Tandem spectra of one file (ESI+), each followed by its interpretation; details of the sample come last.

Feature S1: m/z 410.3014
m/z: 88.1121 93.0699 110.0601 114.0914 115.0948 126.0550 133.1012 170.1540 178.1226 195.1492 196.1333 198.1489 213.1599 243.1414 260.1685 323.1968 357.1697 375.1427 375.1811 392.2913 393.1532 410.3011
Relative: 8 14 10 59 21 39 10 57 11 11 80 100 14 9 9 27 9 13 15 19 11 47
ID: Tentative composition C22H40N3O4+. Another ion of the same compound would help confirm this. It comes off at 383 s.
Fragment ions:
- 88.1121 = C5H14N+
- 93.0699 = C7H9+
- 110.0601 = C6H8NO+
- 114.0914 = C6H12NO+
- 126.0550 = C6H8NO2+
- 133.1012 = C10H13+
- 170.1540 = C10H20NO+
- 178.1226 = C11H16NO+
- 195.1492 = C11H19N2O+
- 196.1333 = C11H18NO2+
- 198.1489 = C11H20NO2+
- 213.1599 = C11H21N2O2+ (loss of C11H19NO2)
- 323.1968 = C17H27N2O4+ (loss of C5H13N)
- 392.2913 = C22H38N3O3+ (loss of H2O)
- 410.3011 = C22H40N3O4+ precursor

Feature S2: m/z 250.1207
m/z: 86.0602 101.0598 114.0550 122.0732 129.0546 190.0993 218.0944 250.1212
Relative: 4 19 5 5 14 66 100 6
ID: C11H21ClNO3+; most likely C11H20ClNO3 as [M+H]+. No structure assigned. It comes off at 394 s.
Fragment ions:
- 101.0598 = C5H9O2+ (loss of C6H12ClNO)
- 114.0550 = C5H8NO2+ (loss of C6H13ClO)
- 122.0732 = C5H13ClN+ (loss of C6H8O3)
- 129.0546 = C6H9O3+ (loss of C5H12ClN)
- 190.0993 = C9H17ClNO+ (loss of C2H4O2)
- 218.0944 = C10H17ClNO2+ (loss of CH4O)
- 250.1212 = C11H21ClNO3+ precursor

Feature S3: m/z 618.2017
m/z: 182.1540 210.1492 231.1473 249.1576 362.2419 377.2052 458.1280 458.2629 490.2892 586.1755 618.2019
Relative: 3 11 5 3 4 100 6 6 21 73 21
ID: No confident match or formula. It comes off at 421 s.

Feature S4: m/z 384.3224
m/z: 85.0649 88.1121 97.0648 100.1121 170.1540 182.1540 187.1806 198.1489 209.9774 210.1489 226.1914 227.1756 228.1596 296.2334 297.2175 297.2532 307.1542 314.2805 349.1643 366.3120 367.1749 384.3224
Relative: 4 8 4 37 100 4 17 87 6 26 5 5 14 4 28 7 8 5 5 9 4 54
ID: C21H42N3O3+; most likely C21H41N3O3 as [M+H]+. No structure assigned. It comes off at 428 s.
Fragment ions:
- 88.1121 = C5H14N+
- 97.0648 = C6H9O+
- 100.1121 = C6H14N+
- 170.1540 = C10H20NO+
- 182.1540 = C11H20NO+
- 187.1806 = C10H23N2O+ (loss of C11H19NO2)
- 198.1489 = C11H20NO2+ (loss of C10H22N2O)
- 210.1489 = C12H20NO2+ (loss of C9H22N2O)
- 226.1914 = C12H24N3O+ (loss of C9H18O2)
- 227.1756 = C12H23N2O2+ (loss of C9H19NO)
- 228.1596 = C12H22NO3+ (loss of C9H20N2)
- 296.2334 = C16H30N3O2+ (loss of C5H12O)
- 297.2175 = C16H29N2O3+ (loss of C5H13N)
- 297.2532 = C17H33N2O2+ (loss of C4H9NO)
- 314.2805 = C17H36N3O2+ (loss of C4H6O)
- 366.3120 = C21H40N3O2+ (loss of H2O)
- 384.3224 = C21H42N3O3+ precursor

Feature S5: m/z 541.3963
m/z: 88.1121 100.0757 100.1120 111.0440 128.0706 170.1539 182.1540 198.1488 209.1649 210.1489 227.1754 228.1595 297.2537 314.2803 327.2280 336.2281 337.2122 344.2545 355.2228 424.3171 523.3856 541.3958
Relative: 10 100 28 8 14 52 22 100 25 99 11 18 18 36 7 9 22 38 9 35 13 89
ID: C28H53N4O6+; most likely C28H52N4O6 as [M+H]+. No structure assigned. It comes off at 379 s.
Fragment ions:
- 88.1121 = C5H14N+
- 100.0757 = C5H10NO+
- 100.1120 = C6H14N+
- 111.0440 = C6H7O2+
- 170.1539 = C10H20NO+
- 182.1540 = C11H20NO+
- 198.1488 = C11H20NO2+
- 209.1649 = C12H21N2O+
- 210.1489 = C12H20NO2+
- 227.1754 = C12H23N2O2+
- 228.1595 = C12H22NO3+
- 297.2537 = C17H33N2O2+
- 314.2803 = C17H36N3O2+
- 327.2280 = C17H31N2O4+
- 336.2281 = C18H30N3O3+
- 337.2122 = C18H29N2O4+
- 344.2545 = C17H34N3O4+ (loss of C11H19NO2)
- 355.2228 = C18H31N2O5+ (loss of C10H22N2O)
- 424.3171 = C23H42N3O4+ (loss of C5H11NO2)
- 523.3856 = C28H51N4O5+ (loss of H2O)
- 541.3958 = C28H53N4O6+ precursor

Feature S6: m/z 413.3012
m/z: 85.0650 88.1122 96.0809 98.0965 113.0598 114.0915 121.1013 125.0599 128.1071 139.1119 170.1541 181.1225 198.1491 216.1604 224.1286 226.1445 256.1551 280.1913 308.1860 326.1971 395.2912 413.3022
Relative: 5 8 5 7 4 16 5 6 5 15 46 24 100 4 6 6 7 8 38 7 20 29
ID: C22H41N2O5+; most likely C22H40N2O5 as [M+H]+. No structure assigned. It comes off at 431 s.
Fragment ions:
- 85.0650 = C5H9O+
- 88.1122 = C5H14N+
- 96.0809 = C6H10N+
- 98.0965 = C6H12N+
- 113.0598 = C6H9O2+
- 114.0915 = C6H12NO+
- 121.1013 = C9H13+
- 125.0599 = C7H9O2+
- 128.1071 = C7H14NO+
- 139.1119 = C9H15O+
- 170.1541 = C10H20NO+
- 181.1225 = C11H17O2+
- 198.1491 = C11H20NO2+
- 216.1604 = C11H22NO3+ (loss of C11H19NO2)
- 224.1286 = C12H18NO3+ (loss of C10H23NO2)
- 226.1445 = C12H20NO3+ (loss of C10H21NO2)
- 256.1551 = C13H22NO4+ (loss of C9H19NO)
- 280.1913 = C16H26NO3+ (loss of C6H15NO2)
- 326.1971 = C17H28NO5+ (loss of C5H13N)
- 395.2912 = C22H39N2O4+ (loss of H2O)
- 413.3022 = C22H41N2O5+ precursor

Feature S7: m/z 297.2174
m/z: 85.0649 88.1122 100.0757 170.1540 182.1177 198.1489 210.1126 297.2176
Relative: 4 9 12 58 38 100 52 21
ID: Tentative composition C16H29N2O3+. It comes off at 387 s.
Fragment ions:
- 85.0649 = C5H9O+
- 88.1122 = C5H14N+
- 100.0757 = C5H10NO+ (loss of C11H19NO2)
- 170.1540 = C10H20NO+ (loss of C6H9NO2)
- 182.1177 = C10H16NO2+ (loss of C6H13NO)
- 198.1489 = C11H20NO2+ (loss of C5H9NO)
- 210.1126 = C11H16NO3+ (loss of C5H13N)
- 297.2176 = C16H29N2O3+ precursor

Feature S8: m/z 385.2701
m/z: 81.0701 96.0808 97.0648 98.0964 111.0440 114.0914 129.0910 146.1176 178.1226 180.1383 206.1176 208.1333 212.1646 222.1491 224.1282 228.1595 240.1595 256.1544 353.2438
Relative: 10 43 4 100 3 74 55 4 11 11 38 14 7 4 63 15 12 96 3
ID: The ion is C20H37N2O5+. It comes off at 400 s.
Fragment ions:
- 81.0701 = C6H9+
- 96.0808 = C6H10N+
- 98.0964 = C6H12N+
- 114.0914 = C6H12NO+
- 129.0910 = C7H13O2+
- 178.1226 = C11H16NO+
- 180.1383 = C11H18NO+
- 206.1176 = C12H16NO2+ (loss of C8H21NO3)
- 208.1333 = C12H18NO2+ (loss of C8H19NO3)
- 212.1646 = C12H22NO2+ (loss of C8H15NO3)
- 222.1491 = C13H20NO2+ (loss of C7H17NO3)
- 224.1282 = C12H18NO3+ (loss of C8H19NO2)
- 228.1595 = C12H22NO3+ (loss of C8H15NO2)
- 240.1595 = C13H22NO3+ (loss of C7H15NO2)
- 256.1544 = C13H22NO4+ (loss of C7H15NO)

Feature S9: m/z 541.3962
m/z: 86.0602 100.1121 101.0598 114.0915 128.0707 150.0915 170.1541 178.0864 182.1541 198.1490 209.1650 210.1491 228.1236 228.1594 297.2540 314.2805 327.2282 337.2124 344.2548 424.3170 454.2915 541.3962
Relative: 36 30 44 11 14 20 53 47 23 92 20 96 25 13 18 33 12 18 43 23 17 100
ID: C28H53N4O6+; most likely C28H52N4O6 as [M+H]+. No structure assigned. It comes off at 406 s.
Fragment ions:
- 86.0602 = C4H8NO+
- 100.1121 = C6H14N+
- 101.0598 = C5H9O2+
- 114.0915 = C6H12NO+
- 150.0915 = C9H12NO+
- 170.1541 = C10H20NO+
- 178.0864 = C10H12NO2+
- 182.1541 = C11H20NO+
- 198.1490 = C11H20NO2+
- 209.1650 = C12H21N2O+
- 210.1491 = C12H20NO2+
- 228.1236 = C11H18NO4+
- 228.1594 = C12H22NO3+
- 297.2540 = C17H33N2O2+
- 314.2805 = C17H36N3O2+
- 327.2282 = C17H31N2O4+
- 337.2124 = C18H29N2O4+
- 344.2548 = C17H34N3O4+ (loss of C11H19NO2)
- 424.3170 = C23H42N3O4+ (loss of C5H11NO2)
- 454.2915 = C23H40N3O6+ (loss of C5H13N)
- 541.3962 = C28H53N4O6+ precursor

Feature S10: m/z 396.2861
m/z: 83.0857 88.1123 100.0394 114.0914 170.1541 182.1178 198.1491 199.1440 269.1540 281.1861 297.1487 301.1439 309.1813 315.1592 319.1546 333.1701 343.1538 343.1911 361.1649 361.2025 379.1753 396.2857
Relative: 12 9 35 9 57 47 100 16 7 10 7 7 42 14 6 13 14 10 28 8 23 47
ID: The ion is C21H38N3O4+. It comes off at 420 s.
Fragment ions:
- 83.0857 = C6H11+
- 88.1123 = C5H14N+
- 100.0394 = C4H6NO2+
- 114.0914 = C6H12NO+
- 170.1541 = C10H20NO+
- 182.1178 = C10H16NO2+
- 198.1491 = C11H20NO2+ (loss of C10H18N2O2)
- 199.1440 = C10H19N2O2+ (loss of C11H19NO2)
- 281.1861 = C15H25N2O3+ (loss of C6H13NO)
- 309.1813 = C16H25N2O4+ (loss of C5H13N)
- 396.2857 = C21H38N3O4+ precursor

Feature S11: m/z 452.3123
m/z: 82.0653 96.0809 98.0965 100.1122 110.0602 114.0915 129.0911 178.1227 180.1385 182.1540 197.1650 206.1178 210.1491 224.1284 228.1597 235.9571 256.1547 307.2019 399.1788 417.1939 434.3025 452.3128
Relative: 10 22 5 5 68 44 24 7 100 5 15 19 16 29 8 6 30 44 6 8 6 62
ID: Tentative composition C24H42N3O5+. It comes off at 400 s.
Fragment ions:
- 82.0653 = C5H8N+
- 96.0809 = C6H10N+
- 98.0965 = C6H12N+
- 100.1122 = C6H14N+
- 110.0602 = C6H8NO+
- 114.0915 = C6H12NO+
- 129.0911 = C7H13O2+
- 178.1227 = C11H16NO+
- 180.1385 = C11H18NO+
- 182.1540 = C11H20NO+
- 197.1650 = C11H21N2O+
- 206.1178 = C12H16NO2+
- 210.1491 = C12H20NO2+
- 224.1284 = C12H18NO3+
- 228.1597 = C12H22NO3+
- 256.1547 = C13H22NO4+ (loss of C11H20N2O)
- 307.2019 = C17H27N2O3+ (loss of C7H15NO2)
- 434.3025 = C24H40N3O4+ (loss of H2O)
- 452.3128 = C24H42N3O5+ precursor

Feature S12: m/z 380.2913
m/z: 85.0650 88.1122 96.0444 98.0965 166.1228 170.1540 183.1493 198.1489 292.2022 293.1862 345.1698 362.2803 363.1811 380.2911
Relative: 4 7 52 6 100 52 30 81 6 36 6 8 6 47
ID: The ion is C21H38N3O3+. It comes off at 417 s.
Fragment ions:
- 88.1122 = C5H14N+
- 96.0444 = C5H6NO+
- 98.0965 = C6H12N+
- 166.1228 = C10H16NO+
- 170.1540 = C10H20NO+
- 183.1493 = C10H19N2O+ (loss of C11H19NO2)
- 198.1489 = C11H20NO2+ (loss of C10H18N2O)
- 292.2022 = C16H26N3O2+ (loss of C5H12O)
- 293.1862 = C16H25N2O3+ (loss of C5H13N)
- 362.2803 = C21H36N3O2+ (loss of H2O)
- 380.2911 = C21H38N3O3+ precursor

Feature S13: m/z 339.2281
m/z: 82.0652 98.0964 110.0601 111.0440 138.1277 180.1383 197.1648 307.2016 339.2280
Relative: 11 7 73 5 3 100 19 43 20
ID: C18H31N2O4+; most likely C18H30N2O4 as [M+H]+. No structure assigned. It comes off at 381 s.
Fragment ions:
- 82.0652 = C5H8N+
- 98.0964 = C6H12N+
- 110.0601 = C6H8NO+
- 111.0440 = C6H7O2+
- 180.1383 = C11H18NO+ (loss of C7H13NO3)
- 197.1648 = C11H21N2O+ (loss of C7H10O3)
- 307.2016 = C17H27N2O3+ (loss of CH4O)
- 339.2280 = C18H31N2O4+ precursor

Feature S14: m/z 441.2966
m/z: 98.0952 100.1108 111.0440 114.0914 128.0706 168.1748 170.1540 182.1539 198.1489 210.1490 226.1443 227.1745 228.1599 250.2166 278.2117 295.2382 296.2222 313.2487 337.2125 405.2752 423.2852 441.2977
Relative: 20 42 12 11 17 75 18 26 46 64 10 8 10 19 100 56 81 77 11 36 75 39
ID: Tentative composition C23H41N2O6+. It comes off at 426 s.
Fragment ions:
- 111.0440 = C6H7O2+
- 114.0914 = C6H12NO+
- 168.1748 = C11H22N+
- 170.1540 = C10H20NO+
- 182.1539 = C11H20NO+
- 198.1489 = C11H20NO2+
- 210.1490 = C12H20NO2+
- 226.1443 = C12H20NO3+
- 228.1599 = C12H22NO3+
- 250.2166 = C16H28NO+ (loss of C7H13NO5)
- 278.2117 = C17H28NO2+ (loss of C6H13NO4)
- 295.2382 = C17H31N2O2+ (loss of C6H10O4)
- 296.2222 = C17H30NO3+ (loss of C6H11NO3)
- 313.2487 = C17H33N2O3+ (loss of C6H8O3)
- 337.2125 = C18H29N2O4+ (loss of C5H12O2)
- 405.2752 = C23H37N2O4+ (loss of 2 H2O)
- 423.2852 = C23H39N2O5+ (loss of H2O)
- 441.2977 = C23H41N2O6+ precursor

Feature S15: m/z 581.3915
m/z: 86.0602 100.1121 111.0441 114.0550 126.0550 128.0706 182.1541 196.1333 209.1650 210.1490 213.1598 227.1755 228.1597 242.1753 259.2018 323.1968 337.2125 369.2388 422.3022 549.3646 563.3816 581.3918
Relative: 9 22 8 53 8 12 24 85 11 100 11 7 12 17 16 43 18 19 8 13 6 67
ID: Tentative composition C30H53N4O7+. It comes off at 408 s.
Fragment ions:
- 86.0602 = C4H8NO+
- 100.1121 = C6H14N+
- 111.0441 = C6H7O2+
- 114.0550 = C5H8NO2+
- 126.0550 = C6H8NO2+
- 182.1541 = C11H20NO+
- 196.1333 = C11H18NO2+
- 209.1650 = C12H21N2O+
- 210.1490 = C12H20NO2+
- 213.1598 = C11H21N2O2+
- 227.1755 = C12H23N2O2+
- 228.1597 = C12H22NO3+
- 242.1753 = C13H24NO3+
- 259.2018 = C13H27N2O3+
- 323.1968 = C17H27N2O4+
- 337.2125 = C18H29N2O4+
- 369.2388 = C19H33N2O5+
- 422.3022 = C23H40N3O4+ (loss of C7H13NO3)
- 549.3646 = C29H49N4O6+ (loss of CH4O)
- 563.3816 = C30H51N4O6+ (loss of H2O)
- 581.3918 = C30H53N4O7+ precursor

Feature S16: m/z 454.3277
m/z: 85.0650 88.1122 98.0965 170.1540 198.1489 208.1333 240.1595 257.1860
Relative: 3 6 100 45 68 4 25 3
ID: Formula only (level 4): C24H43N3O5, [M+H]+. It comes off at 440 s.
Fragment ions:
- 88.1122 = C5H14N+
- 98.0965 = C6H12N+
- 170.1540 = C10H20NO+
- 198.1489 = C11H20NO2+
- 240.1595 = C13H22NO3+

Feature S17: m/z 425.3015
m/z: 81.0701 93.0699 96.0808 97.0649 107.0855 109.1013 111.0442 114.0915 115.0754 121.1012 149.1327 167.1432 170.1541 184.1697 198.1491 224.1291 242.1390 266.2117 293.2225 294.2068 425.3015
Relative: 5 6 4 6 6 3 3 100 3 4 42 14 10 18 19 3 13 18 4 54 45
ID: Tentative composition C23H41N2O5+. It comes off at 424 s.
Fragment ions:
- 81.0701 = C6H9+
- 93.0699 = C7H9+
- 97.0649 = C6H9O+
- 107.0855 = C8H11+
- 114.0915 = C6H12NO+
- 149.1327 = C11H17+
- 167.1432 = C11H19O+
- 170.1541 = C10H20NO+
- 184.1697 = C11H22NO+
- 198.1491 = C11H20NO2+
- 242.1390 = C12H20NO4+ (loss of C11H21NO)
- 266.2117 = C16H28NO2+ (loss of C7H13NO3)
- 293.2225 = C17H29N2O2+ (loss of C6H12O3)
- 294.2068 = C17H28NO3+ (loss of C6H13NO2)
- 425.3015 = C23H41N2O5+ precursor

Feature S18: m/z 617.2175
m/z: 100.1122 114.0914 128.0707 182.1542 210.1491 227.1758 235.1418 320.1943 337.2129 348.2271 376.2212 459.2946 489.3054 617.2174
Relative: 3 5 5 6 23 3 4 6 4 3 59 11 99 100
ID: No confident match or formula. It comes off at 388 s.

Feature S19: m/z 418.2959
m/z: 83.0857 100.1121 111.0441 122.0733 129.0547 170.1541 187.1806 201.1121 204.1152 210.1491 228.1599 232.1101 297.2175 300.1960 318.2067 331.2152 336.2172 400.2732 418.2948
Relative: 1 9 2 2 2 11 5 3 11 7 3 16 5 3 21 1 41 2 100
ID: The ion is C25H40NO4+. It comes off at 425 s.
Fragment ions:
- 100.1121 = C6H14N+
- 111.0441 = C6H7O2+
- 170.1541 = C10H20NO+
- 201.1121 = C10H17O4+
- 204.1152 = C13H16O2+•
- 210.1491 = C12H20NO2+
- 228.1599 = C12H22NO3+ (loss of C13H18O)
- 232.1101 = C14H16O3+•
- 300.1960 = C19H26NO2+ (loss of C6H14O2)
- 318.2067 = C19H28NO3+ (loss of C6H12O)
- 336.2172 = C19H30NO4+ (loss of C6H10)
- 418.2948 = C25H40NO4+ precursor

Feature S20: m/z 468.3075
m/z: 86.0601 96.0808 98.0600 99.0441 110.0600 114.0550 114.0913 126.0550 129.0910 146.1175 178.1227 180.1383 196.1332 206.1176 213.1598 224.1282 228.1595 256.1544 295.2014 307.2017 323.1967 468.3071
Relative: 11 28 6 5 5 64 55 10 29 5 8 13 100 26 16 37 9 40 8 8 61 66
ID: Best formula C24H41N3O6 as [M+H]+; not identified further. It comes off at 404 s.
Fragment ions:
- 86.0601 = C4H8NO+
- 96.0808 = C6H10N+
- 98.0600 = C5H8NO+
- 99.0441 = C5H7O2+
- 110.0600 = C6H8NO+
- 114.0550 = C5H8NO2+
- 114.0913 = C6H12NO+
- 126.0550 = C6H8NO2+
- 129.0910 = C7H13O2+
- 146.1175 = C7H16NO2+
- 178.1227 = C11H16NO+
- 180.1383 = C11H18NO+
- 196.1332 = C11H18NO2+
- 206.1176 = C12H16NO2+
- 213.1598 = C11H21N2O2+
- 224.1282 = C12H18NO3+
- 228.1595 = C12H22NO3+
- 256.1544 = C13H22NO4+
- 295.2014 = C16H27N2O3+ (loss of C8H15NO3)
- 307.2017 = C17H27N2O3+ (loss of C7H15NO3)
- 323.1967 = C17H27N2O4+ (loss of C7H15NO2)
- 468.3071 = C24H42N3O6+ precursor

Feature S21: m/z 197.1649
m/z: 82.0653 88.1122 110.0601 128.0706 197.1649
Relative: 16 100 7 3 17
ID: C11H21N2O+; most likely C11H20N2O as [M+H]+. No structure assigned. It comes off at 389 s.
Fragment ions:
- 82.0653 = C5H8N+ (loss of C6H13NO)
- 88.1122 = C5H14N+ (loss of C6H7NO)
- 110.0601 = C6H8NO+ (loss of C5H13N)
- 197.1649 = C11H21N2O+ precursor
Structure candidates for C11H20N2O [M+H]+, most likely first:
- 2-(but-2-ynylamino)-N-(3-methylbutyl)acetamide, CC#CCNCC(=O)NCCC(C)C: 0.09
- 2-(but-3-ynylamino)-N-(3-methylbutyl)acetamide, C#CCCNCC(=O)NCCC(C)C: 0.03
- not listed: 0.88

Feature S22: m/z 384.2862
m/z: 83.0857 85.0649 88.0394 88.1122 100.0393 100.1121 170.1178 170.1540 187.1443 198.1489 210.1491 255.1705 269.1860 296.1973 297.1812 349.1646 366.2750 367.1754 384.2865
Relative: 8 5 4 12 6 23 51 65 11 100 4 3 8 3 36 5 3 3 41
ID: C20H38N3O4+; most likely C20H37N3O4 as [M+H]+. No structure assigned. It comes off at 419 s.
Fragment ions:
- 83.0857 = C6H11+
- 85.0649 = C5H9O+
- 88.1122 = C5H14N+
- 100.0393 = C4H6NO2+
- 100.1121 = C6H14N+
- 170.1178 = C9H16NO2+
- 170.1540 = C10H20NO+
- 187.1443 = C9H19N2O2+ (loss of C11H19NO2)
- 198.1489 = C11H20NO2+ (loss of C9H18N2O2)
- 269.1860 = C14H25N2O3+ (loss of C6H13NO)
- 297.1812 = C15H25N2O4+ (loss of C5H13N)
- 384.2865 = C20H38N3O4+ precursor

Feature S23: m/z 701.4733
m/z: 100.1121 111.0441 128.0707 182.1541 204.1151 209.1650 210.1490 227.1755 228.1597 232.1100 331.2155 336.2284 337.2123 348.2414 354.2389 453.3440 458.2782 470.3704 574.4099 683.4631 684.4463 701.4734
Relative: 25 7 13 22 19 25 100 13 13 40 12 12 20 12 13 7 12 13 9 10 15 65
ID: Formula C40H64N2O8 ([M+H]+), rings plus double bonds: 10. No structure assigned. It comes off at 379 s.
Fragment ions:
- 100.1121 = C6H14N+
- 111.0441 = C6H7O2+
- 182.1541 = C11H20NO+
- 204.1151 = C13H16O2+•
- 209.1650 = C12H21N2O+
- 210.1490 = C12H20NO2+
- 227.1755 = C12H23N2O2+
- 228.1597 = C12H22NO3+
- 232.1100 = C14H16O3+•
- 331.2155 = C20H29NO3+•
- 337.2123 = C18H29N2O4+
- 348.2414 = C20H32N2O3+•
- 453.3440 = C23H49O8+
- 458.2782 = C26H38N2O5+•
- 574.4099 = C34H56NO6+ (loss of C6H9NO2)
- 683.4631 = C40H63N2O7+ (loss of H2O)
- 684.4463 = C40H62NO8+ (loss of NH3)
- 701.4734 = C40H65N2O8+ precursor

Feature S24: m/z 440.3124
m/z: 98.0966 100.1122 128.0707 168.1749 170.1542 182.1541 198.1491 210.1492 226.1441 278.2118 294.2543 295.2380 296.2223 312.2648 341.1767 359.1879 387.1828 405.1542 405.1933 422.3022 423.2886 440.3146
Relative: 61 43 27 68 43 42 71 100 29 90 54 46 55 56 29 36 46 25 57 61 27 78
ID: Tentative composition C23H42N3O5+. It comes off at 395 s.
Fragment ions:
- 98.0966 = C6H12N+
- 100.1122 = C6H14N+
- 168.1749 = C11H22N+
- 170.1542 = C10H20NO+
- 182.1541 = C11H20NO+
- 198.1491 = C11H20NO2+
- 210.1492 = C12H20NO2+
- 226.1441 = C12H20NO3+
- 278.2118 = C17H28NO2+ (loss of C6H14N2O3)
- 294.2543 = C17H32N3O+ (loss of C6H10O4)
- 295.2380 = C17H31N2O2+ (loss of C6H11NO3)
- 296.2223 = C17H30NO3+ (loss of C6H12N2O2)
- 312.2648 = C17H34N3O2+ (loss of C6H8O3)
- 422.3022 = C23H40N3O4+ (loss of H2O)
- 440.3146 = C23H42N3O5+ precursor

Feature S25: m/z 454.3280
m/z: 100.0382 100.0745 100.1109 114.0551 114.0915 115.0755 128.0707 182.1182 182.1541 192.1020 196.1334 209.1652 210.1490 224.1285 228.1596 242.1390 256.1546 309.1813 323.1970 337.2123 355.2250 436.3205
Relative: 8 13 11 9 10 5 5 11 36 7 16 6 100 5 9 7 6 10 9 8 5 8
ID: Tentative composition C24H44N3O5+. It comes off at 377 s.
Fragment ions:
- 114.0551 = C5H8NO2+
- 114.0915 = C6H12NO+
- 115.0755 = C6H11O2+
- 182.1182 = C10H16NO2+
- 182.1541 = C11H20NO+
- 192.1020 = C11H14NO2+
- 196.1334 = C11H18NO2+
- 209.1652 = C12H21N2O+
- 210.1490 = C12H20NO2+
- 224.1285 = C12H18NO3+
- 228.1596 = C12H22NO3+
- 242.1390 = C12H20NO4+
- 256.1546 = C13H22NO4+ (loss of C11H22N2O)
- 309.1813 = C16H25N2O4+ (loss of C8H19NO)
- 323.1970 = C17H27N2O4+ (loss of C7H17NO)
- 337.2123 = C18H29N2O4+ (loss of C6H15NO)

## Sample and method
Source given for the study: environmental samples
Instrument: Q Exactive
Study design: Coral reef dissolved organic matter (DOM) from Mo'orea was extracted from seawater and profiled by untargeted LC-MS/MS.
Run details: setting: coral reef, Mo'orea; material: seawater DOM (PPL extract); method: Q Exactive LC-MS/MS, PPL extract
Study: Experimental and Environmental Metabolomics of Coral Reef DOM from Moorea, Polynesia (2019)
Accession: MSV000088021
